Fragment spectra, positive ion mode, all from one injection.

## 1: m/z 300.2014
87.0443 1.1; 89.0601 57.6 "C4H9O2+ (piece *CCOCCO)"; 97.0016 1.0; 107.0704 1.5; 130.0862 1.5; 133.0858 44.3 "C6H13O3+ (piece *CCOCCOCCO)"; 151.0960 1.2; 177.1120 14.3; 195.1226 2.8; 239.1488 2.7; 283.1747 100.0 "C12H27O7+ (loss of NH3)"; 300.2024 1.6 "C12H30NO7+ (precursor)"
Annotation: C12H26O7, seen as [M+NH4]+; assigned to Hexaethylene glycol, OCCOCCOCCOCCOCCOCCO. Likely class: Organooxygen compounds. Eluted at 1180 s.
Ranked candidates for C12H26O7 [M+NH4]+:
- Hexaethylene glycol, OCCOCCOCCOCCOCCOCCO 94%
- none of these 6%

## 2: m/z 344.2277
89.0600 54.9 "C4H9O2+ (piece *CCOCCO)"; 130.0860 1.6; 133.0858 44.5 "C6H13O3+ (piece *CCOCCOCCO)"; 177.1117 11.6 "C8H17O4+ (piece *CCOCCOCCOCCO)"; 221.1384 1.6; 239.1487 2.7; 283.1751 2.1; 327.2007 100.0 "C14H31O8+ (loss of NH3)"; 344.2279 10.0 "C14H34NO8+ (precursor)"
Annotation: C14H30O8, seen as [M+NH4]+; assigned to heptaethylene glycol, OCCOCCOCCOCCOCCOCCOCCO. Likely class: Organooxygen compounds. Eluted at 1192 s.
Ranked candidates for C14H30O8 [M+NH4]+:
- heptaethylene glycol, OCCOCCOCCOCCOCCOCCOCCO 94%
- none of these 6%

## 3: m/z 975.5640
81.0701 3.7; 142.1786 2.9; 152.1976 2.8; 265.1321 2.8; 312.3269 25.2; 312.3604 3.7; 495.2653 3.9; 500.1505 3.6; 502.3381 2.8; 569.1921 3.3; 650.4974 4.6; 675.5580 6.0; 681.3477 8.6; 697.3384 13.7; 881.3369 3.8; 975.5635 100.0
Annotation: Unknown. Eluted at 1146 s.

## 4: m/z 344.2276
87.0442 2.0; 89.0600 60.0 "C4H9O2+ (piece *CCOCCO)"; 91.0761 1.0; 130.0856 2.0; 133.0858 45.5 "C6H13O3+ (piece *CCOCCOCCO)"; 177.1120 12.0 "C8H17O4+ (piece *CCOCCOCCOCCO)"; 221.1379 1.8; 239.1494 1.9; 283.1745 2.6; 327.2007 100.0 "C14H31O8+ (loss of NH3)"; 344.2296 8.2 "C14H34NO8+ (precursor)"
Annotation: C14H30O8, seen as [M+NH4]+; assigned to heptaethylene glycol, OCCOCCOCCOCCOCCOCCOCCO. Likely class: Organooxygen compounds. Eluted at 1204 s.
Ranked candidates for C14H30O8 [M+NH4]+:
- heptaethylene glycol, OCCOCCOCCOCCOCCOCCOCCO 95%
- none of these 5%

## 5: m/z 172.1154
57.0705 100.0 "C4H9+"; 59.9908 33.3 "CH2NS+"; 116.0529 54.1 "C5H10NS+ (loss of C4H8)"; 172.1152 4.2 "C9H18NS+ (precursor)"
Annotation: Likely formula C9H17NS ([M+H]+, ion C9H18NS+). Eluted at 1166 s.
Ranked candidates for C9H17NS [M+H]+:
- 1-isothiocyanato-2,4,4-trimethylpentane, CC(CN=C=S)CC(C)(C)C 14%
- CC(C)CCCCCN=C=S (in silico) 7%
- 1-isothiocyanatooctane, CCCCCCCCN=C=S 5%
- none of these 74%

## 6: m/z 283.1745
87.0445 2.1 "C4H7O2+"; 89.0600 100.0 "C4H9O2+ (piece *CCOCCO)"; 95.0858 1.3; 107.0704 2.1; 130.0862 3.6; 133.0858 59.0 "C6H13O3+ (piece *CCOCCOCCO)"; 151.0965 1.0 "C6H15O4+ (piece *OCCOCCOCCO)"; 177.1118 17.2 "C8H17O4+ (piece *CCOCCOCCOCCO)"; 195.1225 3.6 "C8H19O5+ (piece *OCCOCCOCCOCCO)"; 239.1488 3.1 "C10H23O6+ (loss of C2H4O)"; 248.2437 1.3; 266.2553 1.6; 283.1745 32.8 "C12H27O7+ (precursor)"
Annotation: [M+H]+ of Hexaethylene glycol (C12H26O7); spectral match. OCCOCCOCCOCCOCCOCCO. Belongs to Organic oxygen compounds > Organooxygen compounds. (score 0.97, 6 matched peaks). Eluted at 1155 s.

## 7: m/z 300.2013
87.0442 1.1; 89.0600 57.9 "C4H9O2+ (piece *CCOCCO)"; 107.0704 1.1; 130.0861 1.6; 133.0858 43.7 "C6H13O3+ (piece *CCOCCOCCO)"; 177.1118 13.2; 195.1226 3.5; 221.1373 1.1; 239.1484 2.9; 283.1746 100.0 "C12H27O7+ (loss of NH3)"
Annotation: C12H26O7, seen as [M+NH4]+; assigned to Hexaethylene glycol, OCCOCCOCCOCCOCCOCCO. Likely class: Organooxygen compounds. Eluted at 1169 s.
Ranked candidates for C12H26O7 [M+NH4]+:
- Hexaethylene glycol, OCCOCCOCCOCCOCCOCCO 94%
- none of these 6%

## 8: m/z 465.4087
69.0705 8.4 "C5H9+"; 81.0703 26.9 "C6H9+"; 93.0701 8.9 "C7H9+"; 95.0858 21.7 "C7H11+"; 107.0856 11.1 "C8H11+"; 109.1013 19.8 "C8H13+"; 121.1012 15.6 "C9H13+"; 123.1169 13.6 "C9H15+"; 133.1012 9.2 "C10H13+"; 135.1167 11.8 "C10H15+"; 137.1323 9.2 "C10H17+"; 147.1168 7.8 "C11H15+"; 149.1322 13.0 "C11H17+"; 159.1166 6.5 "C12H15+"; 161.1323 11.0 "C12H17+"; 163.1479 6.9 "C12H19+"; 173.1325 7.9 "C13H17+"; 175.1478 6.4 "C13H19+"; 177.1637 6.4 "C13H21+"; 201.1634 6.9 "C15H21+"; 447.3986 15.1 "C33H51+ (loss of H2O)"; 465.4089 100.0 "C33H53O+ (precursor)"
Annotation: The ion is C33H53O+. Another ion of the same compound would help confirm this. Eluted at 1164 s.

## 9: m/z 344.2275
87.0442 1.5; 89.0600 54.3 "C4H9O2+ (piece *CCOCCO)"; 107.0703 1.2; 130.0861 1.8; 131.0699 1.3; 133.0857 45.5 "C6H13O3+ (piece *CCOCCOCCO)"; 177.1118 11.7 "C8H17O4+ (piece *CCOCCOCCOCCO)"; 221.1382 1.5; 239.1483 2.6; 283.1744 2.5; 298.0427 2.0; 303.0472 1.6; 321.0604 2.4; 327.2007 100.0 "C14H31O8+ (loss of NH3)"; 344.2287 8.2 "C14H34NO8+ (precursor)"
Annotation: C14H30O8, seen as [M+NH4]+; assigned to heptaethylene glycol, OCCOCCOCCOCCOCCOCCOCCO. Likely class: Organooxygen compounds. Eluted at 1166 s.
Ranked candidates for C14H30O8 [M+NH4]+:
- heptaethylene glycol, OCCOCCOCCOCCOCCOCCOCCO 94%
- none of these 6%

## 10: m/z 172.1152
53.0028 1.1; 57.0705 100.0 "C4H9+"; 59.9908 35.0 "CH2NS+"; 116.0529 57.1 "C5H10NS+ (loss of C4H8)"; 148.9766 1.4; 172.1144 4.8 "C9H18NS+ (precursor)"
Annotation: Likely formula C9H17NS ([M+H]+, ion C9H18NS+). Eluted at 1182 s.
Ranked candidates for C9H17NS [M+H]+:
- 1-isothiocyanato-2,4,4-trimethylpentane, CC(CN=C=S)CC(C)(C)C 14%
- CC(C)CCCCCN=C=S (in silico) 7%
- 1-isothiocyanatooctane, CCCCCCCCN=C=S 5%
- none of these 74%

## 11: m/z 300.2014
89.0600 52.6 "C4H9O2+ (piece *CCOCCO)"; 130.0866 1.1; 133.0858 40.8 "C6H13O3+ (piece *CCOCCOCCO)"; 151.0973 1.2; 177.1119 14.3; 195.1221 3.7; 221.1380 1.4; 239.1491 3.1; 276.8977 1.4; 283.1746 100.0 "C12H27O7+ (loss of NH3)"; 300.2029 1.3 "C12H30NO7+ (precursor)"
Annotation: C12H26O7, seen as [M+NH4]+; assigned to Hexaethylene glycol, OCCOCCOCCOCCOCCOCCO. Likely class: Organooxygen compounds. Eluted at 1150 s.
Ranked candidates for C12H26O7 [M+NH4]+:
- Hexaethylene glycol, OCCOCCOCCOCCOCCOCCO 94%
- none of these 6%

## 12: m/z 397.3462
81.0702 17.4 "C6H9+"; 93.0700 7.8 "C7H9+"; 95.0860 19.6 "C7H11+"; 107.0854 7.9 "C8H11+"; 109.1013 19.0 "C8H13+"; 119.0860 14.5 "C9H11+"; 121.1014 14.6 "C9H13+"; 123.1166 10.6 "C9H15+"; 133.1010 9.0 "C10H13+"; 135.1166 11.3 "C10H15+"; 137.1325 8.2 "C10H17+"; 147.1172 10.9 "C11H15+"; 149.1320 9.8 "C11H17+"; 161.1320 10.0 "C12H17+"; 163.1481 11.4 "C12H19+"; 177.1641 10.3 "C13H21+"; 187.1476 7.8 "C14H19+"; 189.1636 8.5 "C14H21+"; 203.1793 8.3 "C15H23+"; 339.3052 10.2 "C25H39+ (loss of C3H6O)"; 379.3352 12.9 "C28H43+ (loss of H2O)"; 397.3463 100.0 "C28H45O+ (precursor)"
Annotation: The ion is C28H45O+. Likely class: Steroids and steroid derivatives. Eluted at 1205 s.
Ranked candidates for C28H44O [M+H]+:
- ergosta-5,7,24(28)-trien-3beta-ol, C=C(CCC(C)C1CCC2C3=CC=C4CC(O)CCC4(C)C3CCC21C)C(C)C 8%
- Vitamin D2, C=C1CCC(O)CC1=CC=C1CCCC2(C)C1CCC2C(C)C=CC(C)C(C)C 5%
- none of these 87%

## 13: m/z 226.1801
67.0547 24.2 "C5H7+"; 81.0703 69.5 "C6H9+"; 83.0859 12.9 "C6H11+"; 93.0701 21.1 "C7H9+"; 95.0858 58.8 "C7H11+"; 97.0650 11.1 "C6H9O+"; 107.0857 43.0 "C8H11+"; 109.1013 10.2 "C8H13+"; 111.0805 7.7 "C7H11O+"; 121.1013 15.0 "C9H13+"; 131.0854 22.8 "C10H11+ (loss of C3H13NO2)"; 147.1168 13.3 "C11H15+ (loss of C2H9NO2)"; 149.1324 20.0 "C11H17+ (loss of C2H7NO2)"; 161.9690 8.8; 163.1479 37.7 "C12H19+ (loss of CH5NO2)"; 173.1322 100.0 "C13H17+ (loss of 2 H2O + NH3)"; 180.1743 12.8 "C12H22N+ (loss of CH2O2)"; 181.1584 7.1 "C12H21O+ (loss of CH3NO)"; 191.1428 36.1 "C13H19O+ (loss of H2O + NH3)"; 208.1690 9.4 "C13H22NO+ (loss of H2O)"; 209.1533 45.9 "C13H21O2+ (loss of NH3)"; 226.1797 85.5 "C13H24NO2+ (precursor)"
Annotation: The ion is C13H24NO2+. Eluted at 1172 s.

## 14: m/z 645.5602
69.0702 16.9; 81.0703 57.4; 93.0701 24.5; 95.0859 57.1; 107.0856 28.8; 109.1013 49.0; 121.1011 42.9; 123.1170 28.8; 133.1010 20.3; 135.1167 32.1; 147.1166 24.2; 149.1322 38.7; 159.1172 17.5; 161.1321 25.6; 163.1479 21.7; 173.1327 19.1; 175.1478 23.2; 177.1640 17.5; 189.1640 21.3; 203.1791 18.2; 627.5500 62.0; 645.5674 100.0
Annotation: Unknown. Eluted at 1168 s.

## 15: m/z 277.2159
67.0548 6.5 "C5H7+"; 69.0705 4.7 "C5H9+"; 79.0547 9.5 "C6H7+"; 81.0702 10.2 "C6H9+"; 83.0859 3.3 "C6H11+"; 93.0701 21.3 "C7H9+"; 95.0858 7.8 "C7H11+"; 105.0700 2.8 "C8H9+"; 107.0856 17.8 "C8H11+"; 109.1011 6.6 "C8H13+"; 119.0857 4.2 "C9H11+"; 121.1012 27.7 "C9H13+"; 123.1166 2.9 "C9H15+"; 133.1012 5.1 "C10H13+"; 135.1167 33.8 "C10H15+"; 147.1168 5.9 "C11H15+"; 149.1322 17.4 "C11H17+"; 161.1320 3.8 "C12H17+"; 163.1477 4.6 "C12H19+"; 235.1686 4.0 "C15H23O2+ (loss of C3H6)"; 259.2057 3.2 "C18H27O+ (loss of H2O)"; 277.2157 100.0 "C18H29O2+ (precursor)"
Annotation: The ion is C18H29O2+. Eluted at 1210 s.

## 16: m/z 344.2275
87.0444 1.4; 89.0601 60.6 "C4H9O2+ (piece *CCOCCO)"; 130.0864 1.7; 133.0859 50.3 "C6H13O3+ (piece *CCOCCOCCO)"; 177.1121 10.8 "C8H17O4+ (piece *CCOCCOCCOCCO)"; 221.1383 2.6; 239.1479 2.3; 283.1744 2.7; 327.2009 100.0 "C14H31O8+ (loss of NH3)"; 344.2300 9.2 "C14H34NO8+ (precursor)"
Annotation: C14H30O8, seen as [M+NH4]+; assigned to heptaethylene glycol, OCCOCCOCCOCCOCCOCCOCCO. Likely class: Organooxygen compounds. Eluted at 1154 s.
Ranked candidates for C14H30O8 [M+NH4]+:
- heptaethylene glycol, OCCOCCOCCOCCOCCOCCOCCO 95%
- none of these 5%

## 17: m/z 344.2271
87.0441 1.1; 89.0600 56.4 "C4H9O2+ (piece *CCOCCO)"; 130.0862 1.3; 133.0858 44.7 "C6H13O3+ (piece *CCOCCOCCO)"; 177.1116 11.8 "C8H17O4+ (piece *CCOCCOCCOCCO)"; 221.1378 2.1; 239.1488 3.6; 283.1739 2.4; 327.2006 100.0 "C14H31O8+ (loss of NH3)"; 344.2289 8.1 "C14H34NO8+ (precursor)"
Annotation: C14H30O8, seen as [M+NH4]+; assigned to heptaethylene glycol, OCCOCCOCCOCCOCCOCCOCCO. Likely class: Organooxygen compounds. Eluted at 1177 s.
Ranked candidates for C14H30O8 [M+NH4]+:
- heptaethylene glycol, OCCOCCOCCOCCOCCOCCOCCO 95%
- none of these 5%

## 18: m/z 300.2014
87.0445 1.1; 89.0600 60.3 "C4H9O2+ (piece *CCOCCO)"; 107.0702 1.2; 130.0861 1.5; 133.0858 42.0 "C6H13O3+ (piece *CCOCCOCCO)"; 177.1119 14.2; 195.1220 2.7; 239.1483 2.8; 283.1746 100.0 "C12H27O7+ (loss of NH3)"; 300.2023 1.6 "C12H30NO7+ (precursor)"
Annotation: C12H26O7, seen as [M+NH4]+; assigned to Hexaethylene glycol, OCCOCCOCCOCCOCCOCCO. Likely class: Organooxygen compounds. Eluted at 1193 s.
Ranked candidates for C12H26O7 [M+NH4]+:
- Hexaethylene glycol, OCCOCCOCCOCCOCCOCCO 94%
- none of these 6%

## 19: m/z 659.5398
69.0704 17.3 "C5H9+"; 81.0703 43.8 "C6H9+"; 93.0701 26.8 "C7H9+"; 95.0858 42.8 "C7H11+"; 107.0856 31.2 "C8H11+"; 109.1013 37.7 "C8H13+"; 119.0854 16.1 "C9H11+"; 121.1012 27.7 "C9H13+"; 123.1167 19.4 "C9H15+"; 133.1009 24.5 "C10H13+"; 135.1166 30.2 "C10H15+"; 145.1008 17.6 "C11H13+"; 147.1168 31.8 "C11H15+"; 149.1324 26.7 "C11H17+"; 159.1168 25.7 "C12H15+"; 161.1319 23.1 "C12H17+"; 163.1482 16.9 "C12H19+"; 173.1325 16.7 "C13H17+"; 175.1480 18.0 "C13H19+"; 201.1633 15.4 "C15H21+"; 641.5284 52.0 "C45H69O2+ (loss of H2O)"; 659.5436 100.0 "C45H71O3+ (precursor)"
Annotation: Level 4: C45H71O3+. Eluted at 1164 s.

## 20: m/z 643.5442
69.0704 11.6 "C5H9+"; 81.0703 33.4 "C6H9+"; 93.0700 14.5 "C7H9+"; 95.0858 35.2 "C7H11+"; 107.0857 22.3 "C8H11+"; 109.1014 33.6 "C8H13+"; 119.0855 13.6 "C9H11+"; 121.1011 26.6 "C9H13+"; 123.1170 16.3 "C9H15+"; 133.1012 13.3 "C10H13+"; 135.1165 20.8 "C10H15+"; 147.1163 18.5 "C11H15+"; 149.1322 26.9 "C11H17+"; 159.1165 14.0 "C12H15+"; 161.1322 17.0 "C12H17+"; 173.1325 13.2 "C13H17+"; 175.1472 14.0 "C13H19+"; 187.1478 11.8 "C14H19+"; 189.1639 13.5 "C14H21+"; 201.1642 11.5 "C15H21+"; 625.5350 33.8 "C45H69O+ (loss of H2O)"; 643.5454 100.0 "C45H71O2+ (precursor)"
Annotation: Formula only (level 4): ion C45H71O2+; adduct uncertain. Eluted at 1204 s.

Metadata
Organism: Solanum
MS platform: Q Exactive Plus
Study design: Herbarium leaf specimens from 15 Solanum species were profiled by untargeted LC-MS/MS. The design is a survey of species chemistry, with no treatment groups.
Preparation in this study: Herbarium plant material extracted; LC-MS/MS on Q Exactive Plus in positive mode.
Method: positive mode, Q Exactive Plus
Material: herbarium plant specimen
Title: RFA Herbarium Solanum samples 2018
